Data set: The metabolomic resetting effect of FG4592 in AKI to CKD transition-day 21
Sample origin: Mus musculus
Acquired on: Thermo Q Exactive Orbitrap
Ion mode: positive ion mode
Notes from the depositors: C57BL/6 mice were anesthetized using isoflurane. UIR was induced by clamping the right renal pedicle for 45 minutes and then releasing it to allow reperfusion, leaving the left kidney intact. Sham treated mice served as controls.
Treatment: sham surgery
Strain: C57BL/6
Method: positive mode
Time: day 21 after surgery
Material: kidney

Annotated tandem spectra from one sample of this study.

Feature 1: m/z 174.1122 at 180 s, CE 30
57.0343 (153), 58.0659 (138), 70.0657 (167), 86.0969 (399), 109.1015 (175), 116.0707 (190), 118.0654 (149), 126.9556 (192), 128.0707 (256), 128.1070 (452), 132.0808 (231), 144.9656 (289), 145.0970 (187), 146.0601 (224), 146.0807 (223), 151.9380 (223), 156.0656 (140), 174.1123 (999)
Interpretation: The ion is C8H16NO3+. (p = 0.98).
Peak assignments: 174.1123 precursor | 146.0807 C6H12NO3+ | 128.1070 C7H14NO+ | 128.0707 C6H10NO2+ | 116.0707 C5H10NO2+ | 86.0969 C5H12N+ | 70.0657 C4H8N+ | 58.0659 C3H8N+ | 57.0343 C3H5O+
Candidates for C8H15NO3 [M+H]+, with the chance of each: N-Acetyl-allo-isoleucine, CCC(C)C(NC(C)=O)C(=O)O: 0.07 | N-acetyl-d-norleucine, CCCCC(NC(C)=O)C(=O)O: 0.04 | something else: 0.89

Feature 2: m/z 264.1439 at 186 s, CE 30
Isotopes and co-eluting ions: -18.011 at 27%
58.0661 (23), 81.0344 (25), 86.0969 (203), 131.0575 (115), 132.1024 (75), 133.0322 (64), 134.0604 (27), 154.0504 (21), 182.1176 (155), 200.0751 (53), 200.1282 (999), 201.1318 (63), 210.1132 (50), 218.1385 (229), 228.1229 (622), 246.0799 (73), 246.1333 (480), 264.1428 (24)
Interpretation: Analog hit: a known compound | CC(C)CC(NC(C=O)C(O)C(O)C(O)CO)C(=O)O | [M+H]+ | delta -30.0106 | -CH2O. So [M+H]+ of C11H21NO6. The link is tentative.
Peak assignments: 264.1428 precursor | 246.1333 C11H20NO5+ | 228.1229 C11H18NO4+ | 218.1385 C10H20NO4+ | 210.1132 C11H16NO3+ | 200.1282 C10H18NO3+ | 182.1176 C10H16NO2+ | 132.1024 C6H14NO2+ | 86.0969 C5H12N+

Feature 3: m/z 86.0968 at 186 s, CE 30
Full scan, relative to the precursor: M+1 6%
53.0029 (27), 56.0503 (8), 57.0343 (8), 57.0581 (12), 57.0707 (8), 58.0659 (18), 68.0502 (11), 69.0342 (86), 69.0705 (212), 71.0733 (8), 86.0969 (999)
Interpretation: The ion is C5H12N+. (p = 1.00).
Peak assignments: 86.0969 precursor | 69.0705 C5H9+ | 58.0659 C3H8N+

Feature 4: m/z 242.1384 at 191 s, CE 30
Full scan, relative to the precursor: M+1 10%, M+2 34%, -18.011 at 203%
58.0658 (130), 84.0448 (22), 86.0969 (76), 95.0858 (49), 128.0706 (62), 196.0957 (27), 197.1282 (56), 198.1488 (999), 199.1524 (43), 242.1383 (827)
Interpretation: The ion is C12H20NO4+. (p = 0.99).
Peak assignments: 242.1383 precursor | 198.1488 C11H20NO2+ | 128.0706 C6H10NO2+ | 95.0858 C7H11+ | 86.0969 C5H12N+ | 58.0658 C3H8N+

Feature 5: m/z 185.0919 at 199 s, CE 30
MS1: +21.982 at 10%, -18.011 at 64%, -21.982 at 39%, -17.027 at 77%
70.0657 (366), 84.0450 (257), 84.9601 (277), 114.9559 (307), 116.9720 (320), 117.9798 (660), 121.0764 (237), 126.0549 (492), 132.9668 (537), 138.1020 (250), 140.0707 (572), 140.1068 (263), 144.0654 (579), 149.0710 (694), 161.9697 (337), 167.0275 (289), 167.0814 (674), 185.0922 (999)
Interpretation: The ion is C8H13N2O3+. (p = 0.99).
Peak assignments: 185.0922 precursor | 167.0814 C8H11N2O2+ | 149.0710 C8H9N2O+ | 144.0654 C6H10NO3+ | 140.0707 C7H10NO2+ | 126.0549 C6H8NO2+ | 121.0764 C7H9N2+ | 84.0450 C4H6NO+ | 70.0657 C4H8N+

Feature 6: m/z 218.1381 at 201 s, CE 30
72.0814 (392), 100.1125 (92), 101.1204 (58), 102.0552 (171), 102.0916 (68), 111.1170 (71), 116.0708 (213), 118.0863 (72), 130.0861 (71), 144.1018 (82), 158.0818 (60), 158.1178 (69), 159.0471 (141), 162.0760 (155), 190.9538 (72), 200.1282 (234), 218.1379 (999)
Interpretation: The ion is C10H20NO4+. (p = 0.98).
Peak assignments: 218.1379 precursor | 200.1282 C10H18NO3+ | 162.0760 C6H12NO4+ | 158.1178 C8H16NO2+ | 158.0818 C7H12NO3+ | 144.1018 C7H14NO2+ | 130.0861 C6H12NO2+ | 118.0863 C5H12NO2+ | 116.0708 C5H10NO2+ | 111.1170 C8H15+ | 102.0916 C5H12NO+ | 102.0552 C4H8NO2+ | 100.1125 C6H14N+ | 72.0814 C4H10N+

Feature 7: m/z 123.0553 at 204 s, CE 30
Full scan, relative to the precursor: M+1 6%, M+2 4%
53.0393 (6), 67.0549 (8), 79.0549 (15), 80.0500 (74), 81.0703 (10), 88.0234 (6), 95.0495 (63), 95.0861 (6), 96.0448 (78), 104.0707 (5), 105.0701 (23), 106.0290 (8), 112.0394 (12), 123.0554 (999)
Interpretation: The ion is C6H7N2O+. (p = 1.00).
Peak assignments: 123.0554 precursor | 106.0290 C6H4NO+ | 96.0448 C5H6NO+ | 80.0500 C5H6N+ | 67.0549 C5H7+ | 53.0393 C4H5+

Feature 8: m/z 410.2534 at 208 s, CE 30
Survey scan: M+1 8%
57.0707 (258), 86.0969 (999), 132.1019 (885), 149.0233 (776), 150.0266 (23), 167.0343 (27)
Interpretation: Best ion formula, uncertain: C22H36NO6+. (p = 0.83).
Peak assignments: 149.0233 C8H5O3+ | 132.1019 C6H14NO2+ | 86.0969 C5H12N+ | 57.0707 C4H9+

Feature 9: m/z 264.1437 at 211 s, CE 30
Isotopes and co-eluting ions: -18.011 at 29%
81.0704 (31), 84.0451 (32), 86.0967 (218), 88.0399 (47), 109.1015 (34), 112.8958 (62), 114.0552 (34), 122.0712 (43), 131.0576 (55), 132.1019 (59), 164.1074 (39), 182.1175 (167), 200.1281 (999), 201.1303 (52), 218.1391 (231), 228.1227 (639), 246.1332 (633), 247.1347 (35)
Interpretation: Ion C11H22NO6+, likely [M+H]+ of C11H21NO6; structure open. Class: Carboxylic acids and derivatives. (p = 0.97).
Peak assignments: 228.1227 C11H18NO4+ | 218.1391 C10H20NO4+ | 200.1281 C10H18NO3+ | 182.1175 C10H16NO2+ | 132.1019 C6H14NO2+ | 88.0399 C3H6NO2+ | 86.0967 C5H12N+
Candidates for C11H21NO6 [M+H]+, with the chance of each: CC(C)CC(NCC(=O)C(O)C(O)CO)C(=O)O: 0.19 | CC(C)CC(NCC1(O)OCC(O)C1O)C(=O)O (in silico): 0.06 | something else: 0.75

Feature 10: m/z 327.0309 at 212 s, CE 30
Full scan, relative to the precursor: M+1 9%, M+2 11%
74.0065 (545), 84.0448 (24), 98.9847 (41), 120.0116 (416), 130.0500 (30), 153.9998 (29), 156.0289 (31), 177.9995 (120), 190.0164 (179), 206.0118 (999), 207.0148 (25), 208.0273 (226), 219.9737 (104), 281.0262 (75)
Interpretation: Ion C9H15N2O7S2+, likely [M+H]+ of C9H14N2O7S2; structure open. Class: Carboxylic acids and derivatives. (p = 0.97).
Peak assignments: 281.0262 C8H13N2O5S2+ | 219.9737 C6H6NO4S2+ | 208.0273 C6H10NO5S+ | 206.0118 C6H8NO5S+ | 190.0164 C6H8NO4S+ | 120.0116 C3H6NO2S+ | 74.0065 C2H4NS+
Candidates for C9H14N2O7S2 [M+H]+, with the chance of each: NC(CSSCC(NC(=O)CC(=O)O)C(=O)O)C(=O)O (in silico): 0.08 | NC(CSSCC(N)C(=O)OCC(=O)C(=O)O)C(=O)O (in silico): 0.07 | something else: 0.85

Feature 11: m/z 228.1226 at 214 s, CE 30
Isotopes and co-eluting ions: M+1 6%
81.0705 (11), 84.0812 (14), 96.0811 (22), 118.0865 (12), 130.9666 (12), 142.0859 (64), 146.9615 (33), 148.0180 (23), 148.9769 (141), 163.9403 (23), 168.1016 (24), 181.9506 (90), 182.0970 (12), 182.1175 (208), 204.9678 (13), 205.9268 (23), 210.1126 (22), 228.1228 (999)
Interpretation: The ion is C11H18NO4+. Possibly formed in the source. (p = 0.91).
Peak assignments: 228.1228 precursor | 210.1126 C11H16NO3+ | 182.1175 C10H16NO2+ | 168.1016 C9H14NO2+ | 142.0859 C7H12NO2+ | 118.0865 C5H12NO2+ | 96.0811 C6H10N+ | 84.0812 C5H10N+ | 81.0705 C6H9+

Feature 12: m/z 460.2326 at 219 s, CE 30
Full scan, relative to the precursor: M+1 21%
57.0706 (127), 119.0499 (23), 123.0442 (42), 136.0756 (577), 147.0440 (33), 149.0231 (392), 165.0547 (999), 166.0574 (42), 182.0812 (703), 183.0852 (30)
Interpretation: Formula only (level 4): ion C25H34NO7+; adduct uncertain.
Peak assignments: 182.0812 C9H12NO3+ | 165.0547 C9H9O3+ | 149.0231 C8H5O3+ | 123.0442 C7H7O2+ | 57.0706 C4H9+

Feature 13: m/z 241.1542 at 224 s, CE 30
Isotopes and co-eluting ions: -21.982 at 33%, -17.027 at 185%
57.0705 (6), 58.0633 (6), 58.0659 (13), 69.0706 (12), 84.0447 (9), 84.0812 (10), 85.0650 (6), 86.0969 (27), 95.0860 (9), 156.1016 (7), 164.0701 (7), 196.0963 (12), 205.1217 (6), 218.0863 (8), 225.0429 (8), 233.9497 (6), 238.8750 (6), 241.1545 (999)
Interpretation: The ion is C12H21N2O3+. (p = 0.93).
Peak assignments: 241.1545 precursor | 196.0963 C10H14NO3+ | 164.0701 C9H10NO2+ | 156.1016 C8H14NO2+ | 95.0860 C7H11+ | 86.0969 C5H12N+ | 85.0650 C5H9O+ | 84.0812 C5H10N+ | 84.0447 C4H6NO+ | 69.0706 C5H9+ | 58.0659 C3H8N+ | 57.0705 C4H9+

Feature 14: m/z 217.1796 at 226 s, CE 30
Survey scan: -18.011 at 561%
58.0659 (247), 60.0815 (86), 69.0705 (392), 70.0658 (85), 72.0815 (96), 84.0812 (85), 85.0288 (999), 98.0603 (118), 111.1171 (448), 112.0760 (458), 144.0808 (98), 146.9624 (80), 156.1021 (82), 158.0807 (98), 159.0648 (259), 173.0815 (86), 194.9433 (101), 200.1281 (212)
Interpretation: Ion C12H25O3+, likely [M+H]+ of C12H24O3; structure open. (p = 0.92).
Peak assignments: 111.1171 C8H15+ | 85.0288 C4H5O2+ | 69.0705 C5H9+

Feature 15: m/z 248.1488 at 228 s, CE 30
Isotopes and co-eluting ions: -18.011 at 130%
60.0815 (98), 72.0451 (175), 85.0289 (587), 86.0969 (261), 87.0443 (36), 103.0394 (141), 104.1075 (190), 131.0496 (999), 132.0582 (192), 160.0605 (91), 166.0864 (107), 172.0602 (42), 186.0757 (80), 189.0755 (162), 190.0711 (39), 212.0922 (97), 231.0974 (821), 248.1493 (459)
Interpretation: [M+H]+ of CAR 4:0;O, C11H21NO5 (rule-based lipid annotation).
Peak assignments: 248.1493 precursor | 189.0755 C8H13O5+ | 186.0757 C8H12NO4+ | 166.0864 C9H12NO2+ | 160.0605 C6H10NO4+ | 132.0582 C9H8O+• | 131.0496 C9H7O+ | 104.1075 C5H14NO+ | 103.0394 C4H7O3+ | 86.0969 C5H12N+ | 85.0289 C4H5O2+ | 72.0451 C3H6NO+ | 60.0815 C3H10N+

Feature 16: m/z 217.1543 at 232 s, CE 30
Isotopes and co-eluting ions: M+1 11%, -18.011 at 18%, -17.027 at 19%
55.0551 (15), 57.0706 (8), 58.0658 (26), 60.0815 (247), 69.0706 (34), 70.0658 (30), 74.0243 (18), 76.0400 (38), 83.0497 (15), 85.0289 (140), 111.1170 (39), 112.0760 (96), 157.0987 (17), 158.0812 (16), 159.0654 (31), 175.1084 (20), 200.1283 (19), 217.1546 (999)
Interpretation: The ion is C10H21N2O3+. (p = 0.93).
Peak assignments: 217.1546 precursor | 200.1283 C10H18NO3+ | 175.1084 C7H15N2O3+ | 158.0812 C7H12NO3+ | 112.0760 C6H10NO+ | 111.1170 C8H15+ | 85.0289 C4H5O2+ | 83.0497 C5H7O+ | 76.0400 C2H6NO2+ | 74.0243 C2H4NO2+ | 70.0658 C4H8N+ | 69.0706 C5H9+ | 60.0815 C3H10N+ | 58.0658 C3H8N+ | 55.0551 C4H7+

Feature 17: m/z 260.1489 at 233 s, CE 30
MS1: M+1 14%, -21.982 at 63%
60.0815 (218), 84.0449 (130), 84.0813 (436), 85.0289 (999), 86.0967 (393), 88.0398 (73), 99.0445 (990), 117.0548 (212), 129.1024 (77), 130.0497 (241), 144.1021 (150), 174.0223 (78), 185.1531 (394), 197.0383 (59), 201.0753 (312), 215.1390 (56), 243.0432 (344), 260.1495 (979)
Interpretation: [M+H]+ of CAR 5:1;O, C12H21NO5 (rule-based lipid annotation). Only the carbons, unsaturation and extra oxygens of the chain are known.
Peak assignments: 260.1495 precursor | 201.0753 C9H13O5+ | 185.1531 C11H21O2+ | 144.1021 C7H14NO2+ | 130.0497 C5H8NO3+ | 117.0548 C5H9O3+ | 99.0445 C5H7O2+ | 88.0398 C3H6NO2+ | 86.0967 C5H12N+ | 85.0289 C4H5O2+ | 84.0813 C5H10N+ | 84.0449 C4H6NO+ | 60.0815 C3H10N+

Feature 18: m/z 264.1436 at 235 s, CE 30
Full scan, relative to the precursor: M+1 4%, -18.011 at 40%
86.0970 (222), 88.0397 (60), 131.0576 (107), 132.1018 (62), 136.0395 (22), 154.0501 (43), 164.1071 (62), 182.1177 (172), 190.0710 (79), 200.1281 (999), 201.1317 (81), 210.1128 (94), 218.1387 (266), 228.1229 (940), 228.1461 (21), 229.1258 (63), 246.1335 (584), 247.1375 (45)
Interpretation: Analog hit: a known compound | CC(C)CC(NC(C=O)C(O)C(O)C(O)CO)C(=O)O | [M+H]+ | delta -30.0106 | -CH2O. Ion C11H22NO6+, neutral C11H21NO6. The link is tentative.
Peak assignments: 246.1335 C11H20NO5+ | 228.1229 C11H18NO4+ | 218.1387 C10H20NO4+ | 210.1128 C11H16NO3+ | 200.1281 C10H18NO3+ | 190.0710 C7H12NO5+ | 182.1177 C10H16NO2+ | 164.1071 C10H14NO+ | 132.1018 C6H14NO2+ | 88.0397 C3H6NO2+ | 86.0970 C5H12N+

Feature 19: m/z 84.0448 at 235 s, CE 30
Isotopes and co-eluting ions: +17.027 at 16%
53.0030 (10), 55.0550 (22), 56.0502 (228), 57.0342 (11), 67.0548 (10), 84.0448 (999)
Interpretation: Unknown.

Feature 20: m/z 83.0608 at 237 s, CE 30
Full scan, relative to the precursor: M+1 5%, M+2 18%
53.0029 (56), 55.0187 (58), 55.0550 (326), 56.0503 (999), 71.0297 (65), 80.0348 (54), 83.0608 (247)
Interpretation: Unassigned.

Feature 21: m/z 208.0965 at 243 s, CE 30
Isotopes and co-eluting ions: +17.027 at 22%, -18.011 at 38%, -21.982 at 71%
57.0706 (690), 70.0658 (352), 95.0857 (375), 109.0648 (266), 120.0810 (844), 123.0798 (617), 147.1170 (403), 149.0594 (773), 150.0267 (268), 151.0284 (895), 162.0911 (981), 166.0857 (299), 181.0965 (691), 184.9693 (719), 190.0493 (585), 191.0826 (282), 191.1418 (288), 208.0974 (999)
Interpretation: The ion is C11H14NO3+. (p = 0.99).
Peak assignments: 208.0974 precursor | 166.0857 C9H12NO2+ | 162.0911 C10H12NO+ | 149.0594 C9H9O2+ | 123.0798 C8H11O+ | 120.0810 C8H10N+ | 109.0648 C7H9O+ | 95.0857 C7H11+ | 70.0658 C4H8N+ | 57.0706 C4H9+
Candidates for C11H13NO3 [M+H]+, with the chance of each: N-acetylphenylalanine, CC(=O)NC(Cc1ccccc1)C(=O)O: 0.11 | 4-acetyl-phenylalanine, CC(=O)c1ccc(CC(N)C(=O)O)cc1: 0.06 | 2-Acetamido-2-phenylpropanoic acid, CC(=O)NC(C)(C(=O)O)c1ccccc1: 0.04 | something else: 0.79

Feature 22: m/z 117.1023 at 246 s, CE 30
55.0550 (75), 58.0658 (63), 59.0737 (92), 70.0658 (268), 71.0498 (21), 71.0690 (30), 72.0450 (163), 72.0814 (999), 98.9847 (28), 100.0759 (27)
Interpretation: The ion is C5H13N2O+. (p = 1.00).
Peak assignments: 72.0814 C4H10N+ | 72.0450 C3H6NO+ | 70.0658 C4H8N+ | 58.0658 C3H8N+ | 55.0550 C4H7+

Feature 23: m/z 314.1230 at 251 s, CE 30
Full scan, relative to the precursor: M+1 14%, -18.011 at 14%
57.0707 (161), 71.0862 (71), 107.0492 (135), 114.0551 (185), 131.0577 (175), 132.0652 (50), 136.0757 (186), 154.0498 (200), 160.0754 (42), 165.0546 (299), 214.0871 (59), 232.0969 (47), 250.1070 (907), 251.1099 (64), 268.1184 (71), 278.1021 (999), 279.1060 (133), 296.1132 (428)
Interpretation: Ion C14H20NO7+, likely [M+H]+ of C14H19NO7; structure open. Class: Carboxylic acids and derivatives. (p = 0.99).
Peak assignments: 296.1132 C14H18NO6+ | 278.1021 C14H16NO5+ | 268.1184 C13H18NO5+ | 232.0969 C13H14NO3+ | 214.0871 C13H12NO2+ | 165.0546 C9H9O3+ | 160.0754 C10H10NO+ | 154.0498 C7H8NO3+ | 136.0757 C8H10NO+ | 132.0652 C5H10NO3+ | 114.0551 C5H8NO2+ | 107.0492 C7H7O+ | 71.0862 C5H11+ | 57.0707 C4H9+
Candidates for C14H19NO7 [M+H]+, with the chance of each: O=C(O)C(Cc1ccc(O)cc1)NCC1(O)OCC(O)C1O (in silico): 0.08 | O=C(O)C(Cc1ccc(O)cc1)NCC(=O)C(O)C(O)CO (in silico): 0.04 | something else: 0.88

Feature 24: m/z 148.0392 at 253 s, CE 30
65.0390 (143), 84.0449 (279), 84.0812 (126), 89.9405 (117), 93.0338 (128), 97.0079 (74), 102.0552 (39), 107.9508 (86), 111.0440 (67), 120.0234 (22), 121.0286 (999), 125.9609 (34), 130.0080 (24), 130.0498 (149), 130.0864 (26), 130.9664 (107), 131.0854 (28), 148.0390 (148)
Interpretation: The ion is C8H6NO2+. (p = 0.98).
Peak assignments: 148.0390 precursor | 121.0286 C7H5O2+ | 93.0338 C6H5O+ | 65.0390 C5H5+

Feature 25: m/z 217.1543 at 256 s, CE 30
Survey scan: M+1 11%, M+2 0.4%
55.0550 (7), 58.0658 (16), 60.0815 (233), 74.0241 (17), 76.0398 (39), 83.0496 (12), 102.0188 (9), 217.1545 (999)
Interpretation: The ion is C10H21N2O3+. (p = 1.00).
Peak assignments: 217.1545 precursor | 83.0496 C5H7O+ | 76.0398 C2H6NO2+ | 74.0241 C2H4NO2+ | 60.0815 C3H10N+ | 58.0658 C3H8N+

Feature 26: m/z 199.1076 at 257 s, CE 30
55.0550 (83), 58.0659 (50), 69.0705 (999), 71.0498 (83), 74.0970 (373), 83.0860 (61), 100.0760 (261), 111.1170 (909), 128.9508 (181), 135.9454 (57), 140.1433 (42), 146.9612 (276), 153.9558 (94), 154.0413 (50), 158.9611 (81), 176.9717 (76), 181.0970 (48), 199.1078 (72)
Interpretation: The ion is C9H15N2O3+. (p = 0.90).
Peak assignments: 199.1078 precursor | 181.0970 C9H13N2O2+ | 111.1170 C8H15+ | 100.0760 C5H10NO+ | 83.0860 C6H11+ | 74.0970 C4H12N+ | 71.0498 C4H7O+ | 69.0705 C5H9+ | 58.0659 C3H8N+ | 55.0550 C4H7+

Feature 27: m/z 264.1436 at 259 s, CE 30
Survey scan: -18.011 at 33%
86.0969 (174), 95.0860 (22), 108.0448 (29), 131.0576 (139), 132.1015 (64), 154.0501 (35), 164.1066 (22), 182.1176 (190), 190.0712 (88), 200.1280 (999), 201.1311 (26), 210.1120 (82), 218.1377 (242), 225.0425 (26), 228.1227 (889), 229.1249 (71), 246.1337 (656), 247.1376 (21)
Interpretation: Ion C11H22NO6+, likely [M+H]+ of C11H21NO6; structure open. (p = 0.98).
Peak assignments: 246.1337 C11H20NO5+ | 228.1227 C11H18NO4+ | 210.1120 C11H16NO3+ | 200.1280 C10H18NO3+ | 190.0712 C7H12NO5+ | 182.1176 C10H16NO2+ | 132.1015 C6H14NO2+ | 86.0969 C5H12N+
Candidates for C11H21NO6 [M+H]+, with the chance of each: CC(C)CC(NCC(=O)C(O)C(O)CO)C(=O)O: 0.19 | CC(C)CC(NCC1(O)OCC(O)C1O)C(=O)O (in silico): 0.06 | something else: 0.75

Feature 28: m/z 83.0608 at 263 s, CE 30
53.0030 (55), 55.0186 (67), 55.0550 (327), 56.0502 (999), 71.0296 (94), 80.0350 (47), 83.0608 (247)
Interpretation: No annotation.

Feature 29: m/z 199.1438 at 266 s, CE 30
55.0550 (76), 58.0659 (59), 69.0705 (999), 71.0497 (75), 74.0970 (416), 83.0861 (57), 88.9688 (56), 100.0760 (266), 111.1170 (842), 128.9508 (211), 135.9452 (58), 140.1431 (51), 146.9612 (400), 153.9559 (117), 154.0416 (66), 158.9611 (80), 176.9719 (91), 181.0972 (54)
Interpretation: The ion is C10H19N2O2+. (p = 0.94).
Peak assignments: 140.1431 C9H18N+ | 111.1170 C8H15+ | 100.0760 C5H10NO+ | 83.0861 C6H11+ | 74.0970 C4H12N+ | 71.0497 C4H7O+ | 69.0705 C5H9+ | 58.0659 C3H8N+ | 55.0550 C4H7+
